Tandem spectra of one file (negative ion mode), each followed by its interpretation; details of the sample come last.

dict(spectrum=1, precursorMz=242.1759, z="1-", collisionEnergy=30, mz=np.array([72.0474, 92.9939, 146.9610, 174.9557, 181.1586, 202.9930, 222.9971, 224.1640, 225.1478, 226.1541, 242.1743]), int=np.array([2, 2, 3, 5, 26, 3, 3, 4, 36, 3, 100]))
C13H24NO3-; most likely C13H25NO3 as [M-H]-. No structure assigned. Likely class: Fatty Acyls. Estimated probability 0.97. Elutes at 13.4 min.
Ranked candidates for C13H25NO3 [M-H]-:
  0.18 13-amino-13-oxotridecanoic acid, NC(=O)CCCCCCCCCCCC(=O)O (in silico)
  0.82 other
Peak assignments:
  242.1743 C13H24NO3- precursor
  225.1478 C13H21O3- (loss of NH3)
  224.1640 C13H22NO2- (loss of H2O)
  181.1586 C12H21O- (loss of CH3NO2)

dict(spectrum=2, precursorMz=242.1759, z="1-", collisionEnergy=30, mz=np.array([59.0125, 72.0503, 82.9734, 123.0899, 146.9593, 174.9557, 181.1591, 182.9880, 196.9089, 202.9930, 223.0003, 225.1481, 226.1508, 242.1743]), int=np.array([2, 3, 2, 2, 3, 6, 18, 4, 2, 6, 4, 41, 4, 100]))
C13H24NO3-; most likely C13H25NO3 as [M-H]-. No structure assigned. Likely class: Fatty Acyls. Estimated probability 0.96. Elutes at 13.7 min.
Ranked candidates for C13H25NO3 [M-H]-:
  0.18 13-amino-13-oxotridecanoic acid, NC(=O)CCCCCCCCCCCC(=O)O (in silico)
  0.82 other
Peak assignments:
  242.1743 C13H24NO3- precursor
  225.1481 C13H21O3- (loss of NH3)
  181.1591 C12H21O- (loss of CH3NO2)
  59.0125 C2H3O2-

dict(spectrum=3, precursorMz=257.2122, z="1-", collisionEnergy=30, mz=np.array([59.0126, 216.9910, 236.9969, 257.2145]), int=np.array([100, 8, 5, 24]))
Composition C15H29O3-; not identified further. Estimated probability 1.00. Elutes at 16.9 min.
Peak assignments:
  59.0126 C2H3O2-

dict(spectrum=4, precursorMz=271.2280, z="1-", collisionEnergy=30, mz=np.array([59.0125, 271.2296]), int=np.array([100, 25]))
Composition C16H31O3-; not identified further. Likely class: Fatty Acyls. Estimated probability 0.98. Elutes at 17.3 min.
Peak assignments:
  59.0125 C2H3O2-

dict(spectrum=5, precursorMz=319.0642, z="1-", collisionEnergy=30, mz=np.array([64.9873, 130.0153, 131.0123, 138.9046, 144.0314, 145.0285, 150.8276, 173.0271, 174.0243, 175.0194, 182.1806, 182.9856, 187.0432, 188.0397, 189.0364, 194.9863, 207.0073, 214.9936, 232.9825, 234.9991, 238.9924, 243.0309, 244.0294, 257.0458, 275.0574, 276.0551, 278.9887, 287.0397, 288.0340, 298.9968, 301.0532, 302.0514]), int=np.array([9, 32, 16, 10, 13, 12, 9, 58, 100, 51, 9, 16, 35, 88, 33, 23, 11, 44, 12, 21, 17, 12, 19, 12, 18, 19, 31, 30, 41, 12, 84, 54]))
Formula only (level 4): ion C16H13ClFN2O2-; adduct uncertain. Elutes at 17.4 min.
Peak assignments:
  301.0532 C16H11ClFN2O- (loss of H2O)
  275.0574 C14H12ClN2O2- (loss of C2HF)
  257.0458 C14H10ClN2O- (loss of C2H3FO)
  207.0073 C10H6ClNO2-•
  187.0432 C8H9ClFN2-
  174.0243 C8H8ClFO-•
  173.0271 C7H7ClFN2-
  145.0285 C9H5O2-

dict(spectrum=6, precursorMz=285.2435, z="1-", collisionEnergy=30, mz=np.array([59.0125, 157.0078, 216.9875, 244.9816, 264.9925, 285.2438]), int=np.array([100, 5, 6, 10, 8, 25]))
Composition C17H33O3-; not identified further. Likely class: Fatty Acyls. Estimated probability 0.90. Elutes at 17.8 min.
Peak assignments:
  285.2438 C17H33O3- precursor
  59.0125 C2H3O2-

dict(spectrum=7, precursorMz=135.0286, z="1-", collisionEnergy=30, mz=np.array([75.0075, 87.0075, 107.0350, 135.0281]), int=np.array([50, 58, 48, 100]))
Composition C4H7O5-; not identified further. Estimated probability 0.92. Elutes at 25.6 min.
Peak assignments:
  135.0281 C4H7O5- precursor
  107.0350 C3H7O4- (loss of CO)
  87.0075 C3H3O3- (loss of CH4O2)
  75.0075 C2H3O3- (loss of C2H4O2)

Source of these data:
Source: Homo sapiens
Instrument: Agilent 6545 QTOF
Genotype: KDM2B knockdown (shKDM2B)
Strain: MDA-MB-231
Material: breast cancer cells
Extract: 80% methanol
Sample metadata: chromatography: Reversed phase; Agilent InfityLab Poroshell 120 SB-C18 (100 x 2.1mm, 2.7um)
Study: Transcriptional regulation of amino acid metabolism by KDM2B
